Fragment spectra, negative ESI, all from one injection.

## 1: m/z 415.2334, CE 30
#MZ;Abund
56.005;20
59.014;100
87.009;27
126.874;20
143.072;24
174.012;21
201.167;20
The ion is C21H35O8-. Estimated probability 0.98. Observed at 0.1 min.
Fragment ions: 143.072: C7H11O3-; 87.009: C3H3O3-; 59.014: C2H3O2-

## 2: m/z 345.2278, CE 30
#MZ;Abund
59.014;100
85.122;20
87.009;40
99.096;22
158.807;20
The ion is C18H33O6-. Estimated probability 0.97. Observed at 0.4 min.
Fragment ions: 87.009: C3H3O3-; 59.014: C2H3O2-

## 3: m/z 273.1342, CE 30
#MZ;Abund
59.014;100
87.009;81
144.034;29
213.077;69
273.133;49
The ion is C13H21O6-. Estimated probability 0.95. Observed at 0.6 min.
Fragment ions: 273.133: precursor; 213.077: C10H13O5-; 87.009: C3H3O3-; 59.014: C2H3O2-

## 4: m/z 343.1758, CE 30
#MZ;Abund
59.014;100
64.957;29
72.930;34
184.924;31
The ion is C17H27O7-. Estimated probability 0.91. Observed at 0.3 min.
Fragment ions: 59.014: C2H3O2-

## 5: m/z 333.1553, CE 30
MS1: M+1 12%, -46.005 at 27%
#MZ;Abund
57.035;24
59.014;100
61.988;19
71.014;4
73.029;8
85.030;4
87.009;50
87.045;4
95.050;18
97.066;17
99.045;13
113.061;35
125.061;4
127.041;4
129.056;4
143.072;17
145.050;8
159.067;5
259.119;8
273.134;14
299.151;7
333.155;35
The ion is C15H25O8-. Estimated probability 0.93. Observed at 0.0 min.
Fragment ions: 333.155: precursor; 273.134: C13H21O6-; 259.119: C12H19O6-; 159.067: C7H11O4-; 145.050: C6H9O4-; 143.072: C7H11O3-; 129.056: C6H9O3-; 113.061: C6H9O2-; 99.045: C5H7O2-; 97.066: C6H9O-; 95.050: C6H7O-; 87.009: C3H3O3-; 73.029: C3H5O2-; 71.014: C3H3O2-; 59.014: C2H3O2-; 57.035: C3H5O-

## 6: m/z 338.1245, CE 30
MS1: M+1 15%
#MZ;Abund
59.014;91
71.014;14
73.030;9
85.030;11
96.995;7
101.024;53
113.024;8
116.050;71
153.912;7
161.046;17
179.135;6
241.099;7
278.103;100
The ion is C16H20NO7-. Estimated probability 0.96. Observed at 0.7 min.
Fragment ions: 278.103: C14H16NO5-; 161.046: C6H9O5-; 116.050: C8H6N-; 113.024: C5H5O3-; 101.024: C4H5O3-; 85.030: C4H5O2-; 73.030: C3H5O2-; 71.014: C3H3O2-; 59.014: C2H3O2-

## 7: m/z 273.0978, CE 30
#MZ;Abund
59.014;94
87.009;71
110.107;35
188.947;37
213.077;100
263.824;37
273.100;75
The ion is C12H17O7-. Estimated probability 0.99. Observed at 0.4 min.
Fragment ions: 273.100: precursor; 213.077: C10H13O5-; 87.009: C3H3O3-; 59.014: C2H3O2-

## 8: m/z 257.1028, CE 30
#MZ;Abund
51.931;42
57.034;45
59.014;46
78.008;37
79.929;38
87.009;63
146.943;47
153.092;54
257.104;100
The ion is C12H17O6-. Estimated probability 0.99. Observed at 0.2 min.
Fragment ions: 257.104: precursor; 153.092: C9H13O2-; 87.009: C3H3O3-; 59.014: C2H3O2-; 57.034: C3H5O-

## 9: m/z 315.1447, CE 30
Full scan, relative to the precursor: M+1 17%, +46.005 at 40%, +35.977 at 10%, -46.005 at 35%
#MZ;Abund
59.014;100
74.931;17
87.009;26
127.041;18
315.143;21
The ion is C15H23O7-. Estimated probability 0.92. Observed at 0.1 min.
Fragment ions: 315.143: precursor; 87.009: C3H3O3-; 59.014: C2H3O2-

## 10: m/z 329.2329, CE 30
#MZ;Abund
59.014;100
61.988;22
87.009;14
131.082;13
The ion is C18H33O5-. Estimated probability 0.94. Observed at 0.7 min.
Fragment ions: 87.009: C3H3O3-; 59.014: C2H3O2-

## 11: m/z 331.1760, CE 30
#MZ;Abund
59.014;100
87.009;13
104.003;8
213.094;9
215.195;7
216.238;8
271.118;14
The ion is C16H27O7-. Estimated probability 0.98. Observed at 0.4 min.
Fragment ions: 271.118: C13H19O6-; 87.009: C3H3O3-; 59.014: C2H3O2-

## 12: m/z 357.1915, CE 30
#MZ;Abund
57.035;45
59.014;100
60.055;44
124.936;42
The ion is C18H29O7-. Estimated probability 0.93. Observed at 0.2 min.
Fragment ions: 59.014: C2H3O2-; 57.035: C3H5O-

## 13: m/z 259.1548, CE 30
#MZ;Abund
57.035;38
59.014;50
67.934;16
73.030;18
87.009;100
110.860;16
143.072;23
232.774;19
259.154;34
The ion is C13H23O5-. Estimated probability 1.00. Observed at 0.5 min.
Fragment ions: 259.154: precursor; 143.072: C7H11O3-; 87.009: C3H3O3-; 73.030: C3H5O2-; 59.014: C2H3O2-; 57.035: C3H5O-

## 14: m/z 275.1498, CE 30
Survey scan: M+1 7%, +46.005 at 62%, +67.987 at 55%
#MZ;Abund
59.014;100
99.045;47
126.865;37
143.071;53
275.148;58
The ion is C13H23O6-. Estimated probability 0.90. Observed at 0.5 min.
Fragment ions: 275.148: precursor; 143.071: C7H11O3-; 99.045: C5H7O2-; 59.014: C2H3O2-

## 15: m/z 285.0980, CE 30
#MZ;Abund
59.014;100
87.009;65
The ion is C13H17O7-. Estimated probability 0.92. Observed at 0.2 min.
Fragment ions: 87.009: C3H3O3-; 59.014: C2H3O2-

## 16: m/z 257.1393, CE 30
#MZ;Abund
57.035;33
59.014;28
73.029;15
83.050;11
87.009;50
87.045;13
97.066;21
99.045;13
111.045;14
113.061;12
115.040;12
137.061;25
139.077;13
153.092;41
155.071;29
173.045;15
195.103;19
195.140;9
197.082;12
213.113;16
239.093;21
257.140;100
The ion is C13H21O5-. Estimated probability 0.91. Observed at 0.1 min.
Fragment ions: 257.140: precursor; 213.113: C11H17O4-; 197.082: C10H13O4-; 195.140: C12H19O2-; 195.103: C11H15O3-; 173.045: C7H9O5-; 155.071: C8H11O3-; 153.092: C9H13O2-; 139.077: C8H11O2-; 137.061: C8H9O2-; 115.040: C5H7O3-; 113.061: C6H9O2-; 111.045: C6H7O2-; 99.045: C5H7O2-; 97.066: C6H9O-; 87.045: C4H7O2-; 87.009: C3H3O3-; 83.050: C5H7O-; 73.029: C3H5O2-; 59.014: C2H3O2-; 57.035: C3H5O-

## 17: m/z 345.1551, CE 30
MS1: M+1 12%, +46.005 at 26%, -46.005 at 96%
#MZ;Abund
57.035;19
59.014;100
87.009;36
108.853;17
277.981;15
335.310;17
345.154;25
The ion is C16H25O8-. Estimated probability 0.97. Observed at 0.3 min.
Fragment ions: 345.154: precursor; 87.009: C3H3O3-; 59.014: C2H3O2-; 57.035: C3H5O-

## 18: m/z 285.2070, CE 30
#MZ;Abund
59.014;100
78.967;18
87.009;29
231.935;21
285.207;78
The ion is C16H29O4-. Estimated probability 0.96. Observed at 0.6 min.
Fragment ions: 285.207: precursor; 87.009: C3H3O3-; 59.014: C2H3O2-

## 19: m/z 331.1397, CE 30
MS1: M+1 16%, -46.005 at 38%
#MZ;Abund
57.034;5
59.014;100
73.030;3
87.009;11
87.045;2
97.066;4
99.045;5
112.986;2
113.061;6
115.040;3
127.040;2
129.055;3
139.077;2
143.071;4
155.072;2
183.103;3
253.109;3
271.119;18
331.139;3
The ion is C15H23O8-. Estimated probability 1.00. Observed at 0.2 min.
Fragment ions: 331.139: precursor; 271.119: C13H19O6-; 143.071: C7H11O3-; 113.061: C6H9O2-; 99.045: C5H7O2-; 87.009: C3H3O3-; 59.014: C2H3O2-; 57.034: C3H5O-

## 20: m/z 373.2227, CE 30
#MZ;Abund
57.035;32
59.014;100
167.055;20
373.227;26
The ion is C19H33O7-. Estimated probability 0.90. Observed at 0.6 min.
Fragment ions: 373.227: precursor; 167.055: C5H11O6-; 59.014: C2H3O2-; 57.035: C3H5O-

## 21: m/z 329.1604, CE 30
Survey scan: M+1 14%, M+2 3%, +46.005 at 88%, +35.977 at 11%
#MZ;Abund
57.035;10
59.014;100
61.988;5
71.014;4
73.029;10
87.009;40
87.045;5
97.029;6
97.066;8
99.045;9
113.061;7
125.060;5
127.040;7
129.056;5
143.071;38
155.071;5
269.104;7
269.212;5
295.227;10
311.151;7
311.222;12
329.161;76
The ion is C16H25O7-. Estimated probability 0.98. Observed at 0.5 min.
Fragment ions: 329.161: precursor; 311.151: C16H23O6-; 269.104: C13H17O6-; 155.071: C8H11O3-; 143.071: C7H11O3-; 129.056: C6H9O3-; 127.040: C6H7O3-; 125.060: C7H9O2-; 113.061: C6H9O2-; 99.045: C5H7O2-; 97.066: C6H9O-; 97.029: C5H5O2-; 87.045: C4H7O2-; 87.009: C3H3O3-; 73.029: C3H5O2-; 71.014: C3H3O2-; 59.014: C2H3O2-; 57.035: C3H5O-

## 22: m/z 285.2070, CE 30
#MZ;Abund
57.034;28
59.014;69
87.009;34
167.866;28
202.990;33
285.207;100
The ion is C16H29O4-. Estimated probability 0.94. Observed at 0.2 min.
Fragment ions: 285.207: precursor; 87.009: C3H3O3-; 59.014: C2H3O2-; 57.034: C3H5O-

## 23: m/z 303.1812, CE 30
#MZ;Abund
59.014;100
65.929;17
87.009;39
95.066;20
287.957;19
The ion is C15H27O6-. Estimated probability 0.91. Observed at 0.1 min.
Fragment ions: 87.009: C3H3O3-; 59.014: C2H3O2-

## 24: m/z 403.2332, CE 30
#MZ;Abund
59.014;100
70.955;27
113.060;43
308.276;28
The ion is C20H35O8-. Estimated probability 0.96. Observed at 0.5 min.
Fragment ions: 113.060: C6H9O2-; 59.014: C2H3O2-

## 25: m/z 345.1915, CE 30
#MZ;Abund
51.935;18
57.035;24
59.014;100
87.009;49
The ion is C17H29O7-. Estimated probability 0.98. Observed at 0.2 min.
Fragment ions: 87.009: C3H3O3-; 59.014: C2H3O2-; 57.035: C3H5O-

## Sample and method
Source: Caenorhabditis elegans
Instrument: Thermo Orbitrap ID-X Tribrid
Preparation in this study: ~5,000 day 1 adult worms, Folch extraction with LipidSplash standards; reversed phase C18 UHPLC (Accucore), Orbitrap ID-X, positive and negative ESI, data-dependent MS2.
Genotype: osm-8(dr170) mutant
Time: day 1 adult
Medium: NGM plates with OP50, 51 mM NaCl
Material: whole worms (day 1 adults)
Method: negative mode lipidomics, C18
Title: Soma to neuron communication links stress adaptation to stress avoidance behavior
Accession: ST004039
